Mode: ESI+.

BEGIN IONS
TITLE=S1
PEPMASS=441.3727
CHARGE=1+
95.0856 15 C7H11+
107.0862 6 C8H11+
109.1020 13 C8H13+
111.0810 7 C7H11O+
119.0855 10 C9H11+
121.1016 11 C9H13+
123.1164 6 C9H15+
133.1017 19 C10H13+
135.1176 32 C10H15+
145.0996 6
147.1189 11
149.1328 15 C11H17+
153.1292 7
159.1164 10 C12H15+
161.1336 13 C12H17+
173.1331 9 C13H17+
175.1482 6 C13H19+
177.1635 8 C13H21+
189.1615 12
193.1587 18
195.1734 7
201.1644 7 C15H21+
203.1779 19
207.1732 9
215.1792 10 C16H23+
217.1950 11 C16H25+
219.1756 13 C15H23O+
229.1940 18 C17H25+
233.1890 6 C16H25O+
247.2051 24 C17H27O+
257.2264 7 C19H29+
275.2371 8
301.2527 6
423.3622 45 C30H47O+ (loss of H2O)
424.3673 7
441.3731 100 C30H49O2+ (precursor)
END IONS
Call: Level 3: C30H48O2 | [M+H]+ | Soyaspongenol C or isomer | CC1(C)C=CC2(C)CCC3(C)C(=CCC4C5(C)CCC(O)C(C)(CO)C5CCC43C)C2C1. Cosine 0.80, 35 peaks. Retention time: 478 s.

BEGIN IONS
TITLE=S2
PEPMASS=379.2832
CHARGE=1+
95.0862 9 C7H11+
123.0441 94 C7H7O2+
124.0496 9
137.0606 5 C8H9O2+
145.1351 5
149.0624 6
151.0748 4
163.1473 4 C12H19+
169.0232 3
177.0904 2
221.1885 3
223.1208 3
319.2114 2
325.3039 2
333.2769 11 C22H37O2+ (loss of CH2O2)
338.3846 3
339.2206 6
359.3399 3
361.1640 2
361.2743 100 C23H37O3+ (loss of H2O)
362.2736 13
363.2807 5
376.2566 2
377.2552 9
379.2831 79 C23H39O4+ (precursor)
END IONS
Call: C23H39O4+; most likely C23H38O4 as [M+H]+. No structure assigned. (p = 0.96). Retention time: 488 s.
Ranked candidates for C23H38O4 [M+H]+: 0.10 17-(3,5-dihydroxyphenyl)heptadecanoic acid, O=C(O)CCCCCCCCCCCCCCCCc1cc(O)cc(O)c1 (in silico); 0.90 other

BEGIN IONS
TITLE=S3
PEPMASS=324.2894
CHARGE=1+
81.0707 6 C6H9+
83.0857 2 C6H11+
85.1025 1
95.0855 6 C7H11+
97.0648 1 C6H9O+
97.1018 2 C7H13+
107.0895 1
109.1007 4 C8H13+
111.0792 2
115.0758 1 C6H11O2+
121.1020 2 C9H13+
125.0972 2 C8H13O+
135.1178 3 C10H15+
137.1362 2
139.1103 2
143.1093 2
147.1153 1
149.1337 3 C11H17+
163.1489 3 C12H19+
165.1615 2
167.1417 2
179.1789 2 C13H23+
181.1604 3 C12H21O+
195.1719 1
199.1673 2
213.1850 2 C13H25O2+
245.2258 2 C18H29+ (loss of C2H9NO2)
247.2435 5 C18H31+ (loss of C2H7NO2)
263.2407 2
265.2519 11 C18H33O+ (loss of C2H5NO)
266.2554 2
283.2640 33 C18H35O2+ (loss of C2H3N)
284.2666 5
306.2790 3 C20H36NO+ (loss of H2O)
307.2635 6 C20H35O2+ (loss of NH3)
324.2898 100 C20H38NO2+ (precursor)
END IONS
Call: Ion formula probably C20H38NO2+. (p = 0.64). Retention time: 491 s.

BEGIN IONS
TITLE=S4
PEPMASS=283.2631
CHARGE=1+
81.0700 9 C6H9+
83.0859 18 C6H11+
85.1015 20 C6H13+
95.0858 10 C7H11+
97.1014 20 C7H13+
99.1172 8 C7H15+
109.1017 8 C8H13+
111.0802 9 C7H11O+
115.0752 8 C6H11O2+
121.1013 15 C9H13+
125.0964 12 C8H13O+
129.0907 11 C7H13O2+
135.1165 15 C10H15+
139.1122 18 C9H15O+
143.1072 10 C8H15O2+
149.1317 17 C11H17+
153.1267 17 C10H17O+
157.1216 14 C9H17O2+
163.1480 13
167.1431 18 C11H19O+
171.1373 13 C10H19O2+
177.1631 12
181.1575 16
185.1531 11 C11H21O2+ (loss of C7H14)
191.1807 9
195.1734 14 C13H23O+ (loss of C5H12O)
199.1700 12 C12H23O2+ (loss of C6H12)
209.1893 8 C14H25O+ (loss of C4H10O)
213.1844 12 C13H25O2+ (loss of C5H10)
227.2005 10 C14H27O2+ (loss of C4H8)
247.2422 58 C18H31+ (loss of 2 H2O)
248.2441 11
265.2523 100 C18H33O+ (loss of H2O)
266.2560 19
281.2479 8
283.2628 48 C18H35O2+ (precursor)
END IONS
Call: Ion formula C18H35O2+; adduct and structure open. (p = 1.00). Retention time: 492 s.

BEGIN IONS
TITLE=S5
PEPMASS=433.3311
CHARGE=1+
85.0641 2
95.0849 2
113.0584 2
131.0849 2
133.1013 4 C10H13+
134.0273 3
143.1102 2
145.1014 2
147.1160 4 C11H15+
159.1168 6 C12H15+
161.1327 17 C12H17+
162.1363 2
163.1111 3
173.1328 5 C13H17+
227.1750 2
255.2111 42 C19H27+
256.2151 7
273.1452 2
273.1749 3
273.2217 86 C19H29O+
274.2256 15
357.2785 2
358.2798 2
397.3062 2
413.3482 4
415.2416 2
415.3205 31 C27H43O3+ (loss of H2O)
416.3211 7
431.2821 2
431.2990 2
431.3597 2
433.3312 100 C27H45O4+ (precursor)
END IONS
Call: C27H45O4+; most likely C27H44O4 as [M+H]+. No structure assigned. (p = 0.96). Retention time: 493 s.

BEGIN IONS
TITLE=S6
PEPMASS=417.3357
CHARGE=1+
88.1145 10
95.0863 7 C7H11+
98.9859 6
109.1008 7 C8H13+
113.0945 7
123.0484 10
123.1136 8
124.0828 7
133.0993 10
135.1215 7
137.0300 8
137.0605 100 C8H9O2+
145.1005 7 C11H13+
151.0764 11 C9H11O2+
156.1532 6
159.1145 7
169.0254 8
173.0204 9
177.0932 11
191.1053 8
212.1054 8
241.1416 6
273.2255 9
284.2997 7
290.1166 7
293.1654 10
317.1238 8
331.1342 8
333.0892 7
334.7438 6
335.1833 7
363.1695 17
384.2604 6
415.2790 7
415.3218 9
417.3344 94 C27H45O3+ (precursor)
END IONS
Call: Ion formula C27H45O3+; adduct and structure open. (p = 0.91). Retention time: 519 s.

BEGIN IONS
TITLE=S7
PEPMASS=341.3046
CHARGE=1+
75.0443 40 C3H7O2+
81.0709 30 C6H9+
83.0855 58 C6H11+
93.0537 17 C3H9O3+
95.0855 73 C7H11+
96.0892 7
97.1029 73
103.0270 8
103.0459 13
109.1016 39 C8H13+
111.1166 53 C8H15+
123.1147 47
135.0667 8
135.1123 9
137.1315 35 C10H17+
139.1432 12
151.1472 13 C11H19+
153.1657 12
154.1409 8
167.1720 15
189.1114 7
190.1300 7
202.0747 7
231.1970 12 C13H27O3+
249.2573 100 C18H33+ (loss of C3H8O3)
267.2062 8
267.2693 62 C18H35O+ (loss of C3H6O2)
268.2683 22
277.2202 8
280.2625 8
291.1552 7
307.7024 8
325.2332 9
330.1974 7
339.2573 8
341.3049 62 C21H41O3+ (precursor)
END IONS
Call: Ion formula C21H41O3+; adduct and structure open. (p = 0.99). Retention time: 521 s.

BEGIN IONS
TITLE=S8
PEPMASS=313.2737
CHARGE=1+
81.0710 24 C6H9+
83.0859 31 C6H11+
95.0861 19 C7H11+
97.1017 49 C7H13+
107.0870 8 C8H11+
109.1014 23 C8H13+
111.1165 27 C8H15+
121.1021 16 C9H13+
123.1169 21 C9H15+
125.0973 8 C8H13O+
125.1330 17 C9H17+
133.1003 12 C10H13+
135.1165 22 C10H15+
137.1332 12 C10H17+
139.1482 10 C10H19+
147.1185 9
149.1324 19 C11H17+
153.1283 10 C10H17O+
163.1479 15 C12H19+
165.1259 12
167.1429 13 C11H19O+
175.1468 9
179.1425 10
181.1592 13 C12H21O+
189.1648 9
193.1582 12
207.1735 13
221.2256 8 C16H29+ (loss of C3H8O3)
227.2388 9 C15H31O+ (loss of C4H6O2)
245.2252 40 C18H29+ (loss of CH8O3)
263.2375 100 C18H31O+ (loss of CH6O2)
264.2426 17
281.2479 86 C18H33O2+ (loss of CH4O)
282.2514 16
295.2607 10
313.2751 26 C19H37O3+ (precursor)
END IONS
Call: Ion formula C19H37O3+; adduct and structure open. (p = 1.00). Retention time: 530 s.

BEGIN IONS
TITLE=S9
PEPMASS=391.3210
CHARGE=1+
81.0696 9 C6H9+
83.0865 7 C6H11+
95.0799 7
97.0992 12
122.9926 7
123.0451 95 C7H7O2+
137.0628 20
149.0622 10
163.0748 40 C10H11O2+
164.0794 11
173.1334 8 C13H17+
181.1951 9 C13H25+
186.1297 7
195.1173 7 C15H15+
204.9769 7
205.1192 11
218.1683 8
225.1206 8
257.1976 7
273.1250 7
300.9118 7
303.1887 8
303.2346 14 C20H31O2+ (loss of C5H12O)
326.3031 6
331.6512 7
348.1628 7
354.7806 7
359.2617 18
360.2642 16
361.2311 7
371.6816 7
373.3083 78 C25H41O2+ (loss of H2O)
374.3050 11
377.3291 8
389.2657 19
391.3184 100 C25H43O3+ (precursor)
END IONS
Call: Ion formula C25H43O3+; adduct and structure open. (p = 0.94). Retention time: 532 s.

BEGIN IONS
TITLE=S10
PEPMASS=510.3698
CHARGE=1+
95.0884 5
109.1024 4 C8H13+
111.1169 4 C8H15+
119.0868 3 C9H11+
121.0995 7
133.1032 4
135.1177 4 C10H15+
142.0272 100 C2H9NO4P+
143.0272 5
145.0504 4
147.1176 7 C11H15+
150.9499 3
159.1197 2
161.1310 9
163.1423 3
175.1451 5
215.1812 6 C16H23+
229.1931 2
243.2169 3
256.2645 2
257.2222 2
273.2574 3 C20H33+
287.2687 2
365.3195 14
369.3522 55 C27H45+
370.3533 9
371.3628 2
495.3144 2
507.3790 4
507.4106 4
508.4337 2
510.3767 5 C29H53NO4P+ (precursor)
END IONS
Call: [M+H]+ of C29H52NO4P; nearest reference CC(C)CCCC(C)C1CCC2C3CC=C4CC(OP(=O)(O)OCCN)CCC4(C)C3CCC12C, or a close isomer. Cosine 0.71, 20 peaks. Retention time: 546 s.

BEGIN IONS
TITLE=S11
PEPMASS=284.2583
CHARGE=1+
81.0717 2
82.0756 2
85.1018 7 C6H13+
89.0599 2
95.0854 10 C7H11+
97.1023 8 C7H13+
99.1143 3
109.0995 6
111.1175 15 C8H15+
123.1138 12
125.1328 7 C9H17+
127.9597 2
129.0907 4
135.1225 6
137.1341 7
139.1130 3
149.1350 4
151.1503 2
153.1280 6 C10H17O+
157.1192 2
167.1436 3
207.2141 10
208.2136 2
225.2207 19 C15H29O+ (loss of C2H5NO)
226.2247 6
243.1896 2
243.2323 100 C15H31O2+ (loss of C2H3N)
244.2345 26
245.2438 2
261.2419 40
262.2486 9
265.2504 4
266.2529 5
280.2185 2
282.2802 8
END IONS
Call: Ion formula C17H34NO2+; adduct and structure open. (p = 0.94). Retention time: 562 s.

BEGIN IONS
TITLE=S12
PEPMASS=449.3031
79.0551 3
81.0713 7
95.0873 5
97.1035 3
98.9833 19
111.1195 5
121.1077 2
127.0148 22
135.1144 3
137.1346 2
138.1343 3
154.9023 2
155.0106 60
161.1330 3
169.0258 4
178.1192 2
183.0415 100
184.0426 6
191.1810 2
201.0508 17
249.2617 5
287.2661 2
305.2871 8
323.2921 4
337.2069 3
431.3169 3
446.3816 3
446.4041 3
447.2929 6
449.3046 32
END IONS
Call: Unassigned. Retention time: 572 s.

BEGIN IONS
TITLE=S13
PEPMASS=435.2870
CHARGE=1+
79.0542 2
81.0701 3
83.0859 4 C6H11+
95.0870 3
97.1012 2
109.0997 4
111.1175 3
112.9992 55 CH6O4P+
114.0029 2
123.1181 3
139.0220 2
147.1189 2
169.0255 100 C4H10O5P+
185.0226 5
187.0384 13
188.0382 3
249.2580 4 C18H33+
355.2238 2
433.3733 2
435.2902 29 C22H44O6P+ (precursor)
END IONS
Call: C22H44O6P+; most likely C22H43O6P as [M+H]+. No structure assigned. (p = 0.93). Retention time: 575 s.
Ranked candidates for C22H43O6P [M+H]+: 0.15 CCCCCCCCC=CCCCCCCC=COCC(O)COP(=O)(O)OC (in silico); 0.85 other

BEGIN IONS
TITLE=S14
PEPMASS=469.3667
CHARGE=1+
81.0709 7 C6H9+
95.0859 28 C7H11+
119.0872 18
133.1032 16
135.1174 16 C10H15+
145.0991 12
149.1321 14 C11H17+
157.1030 9
159.1175 10 C12H15+
173.1314 7 C13H17+
175.1467 15
177.1687 9
183.0409 16
189.1676 23
191.1798 11 C14H23+
201.1648 16 C15H21+
203.1777 25
205.0225 7
207.1797 10
215.1813 12 C16H23+
217.1933 8
229.1940 15 C17H25+
243.2172 8
244.1324 12
255.2142 9
270.2335 9
275.2019 14 C18H27O2+
282.2794 8
283.2405 7 C21H31+
303.2451 7
423.3602 100 C30H47O+ (loss of CH2O2)
424.3624 26
467.2574 13
467.3103 13
467.3436 13
469.3681 48 C31H49O3+ (precursor)
END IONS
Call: Ion formula C31H49O3+; adduct and structure open. (p = 0.96). Retention time: 575 s.

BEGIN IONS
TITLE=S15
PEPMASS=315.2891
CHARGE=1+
81.0714 5
83.0868 9 C6H11+
93.0713 3
95.0849 4 C7H11+
97.0651 7 C6H9O+
97.1005 9 C7H13+
107.0877 4
109.1020 7 C8H13+
111.0797 6 C7H11O+
111.1147 5
115.0746 3
121.1001 10
123.1188 3
125.0969 4 C8H13O+
125.1309 5
135.1159 7 C10H15+
137.1366 3
143.1066 3
149.1334 13 C11H17+
153.1275 3
163.1488 8 C12H19+
165.1656 3
167.1409 4
171.1402 4
177.1625 5
181.1574 3
191.1774 6
199.1685 3
227.1998 3
247.2424 34 C18H31+ (loss of CH8O3)
248.2439 10
265.2521 44 C18H33O+ (loss of CH6O2)
266.2544 10
297.2782 100 C19H37O2+ (loss of H2O)
298.2828 37
299.2846 3
END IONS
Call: C19H39O3+; most likely C19H38O3 as [M+H]+. No structure assigned. Likely class: Fatty Acyls. (p = 0.98). Retention time: 580 s.

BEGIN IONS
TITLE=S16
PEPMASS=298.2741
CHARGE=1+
83.0863 5 C6H11+
85.1027 8
89.0611 2
95.0872 4
97.1020 4 C7H13+
101.0605 2
103.0759 3
109.1008 3
123.1176 2
125.0964 3
151.1500 2
153.1260 2
155.1787 2
173.1543 3
191.1613 3
204.1307 2
221.2209 3
228.2358 4
239.2368 45 C16H31O+ (loss of C2H5NO)
240.2388 7
257.2477 100 C16H33O2+ (loss of C2H3N)
258.2488 5
259.2595 2
275.2575 34
276.2609 3
277.2598 2
END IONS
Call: Ion formula C18H36NO2+; adduct and structure open. (p = 0.95). Retention time: 601 s.

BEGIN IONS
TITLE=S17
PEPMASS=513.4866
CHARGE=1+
81.0703 3
83.0868 6 C6H11+
85.1015 8 C6H13+
95.0861 8 C7H11+
97.1009 4
109.1020 6 C8H13+
111.1147 3
117.0901 3
123.1136 5
139.1451 3
221.2258 3
239.2366 100 C16H31O+
240.2400 12
257.2472 64 C16H33O2+
258.2517 10
275.2602 16 C16H35O3+
282.2792 2
END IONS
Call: Ion formula C32H65O4+; adduct and structure open. (p = 0.96). Retention time: 602 s.

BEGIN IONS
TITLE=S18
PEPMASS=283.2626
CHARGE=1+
83.0871 45
85.1021 13 C6H13+
95.0848 11 C7H11+
97.1023 29 C7H13+
99.1163 8 C7H15+
107.0876 13
109.1004 26 C8H13+
111.0788 11
113.1335 10 C8H17+
121.1041 27
123.1195 9
125.0953 23 C8H13O+
129.0913 21 C7H13O2+
135.1179 18 C10H15+
139.1114 16 C9H15O+
143.1074 12 C8H15O2+
149.1323 16 C11H17+
153.1296 12
157.1298 9
158.1257 9
163.1497 14
167.1477 13
171.1409 17
177.1659 17
181.1574 8
185.1522 17
191.1803 12
195.1778 13
213.1815 10
223.2054 8 C15H27O+ (loss of C3H8O)
227.1983 17
247.2434 59 C18H31+ (loss of 2 H2O)
265.2531 100 C18H33O+ (loss of H2O)
266.2577 31
281.2505 7
283.2605 50 C18H35O2+ (precursor)
END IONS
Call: Ion formula C18H35O2+; adduct and structure open. (p = 1.00). Retention time: 619 s.

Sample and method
Organism or sample type: Mus musculus
Instrument: maXis
Sample metadata: treatment: saline, Streptococcus; material: cecum
Dataset: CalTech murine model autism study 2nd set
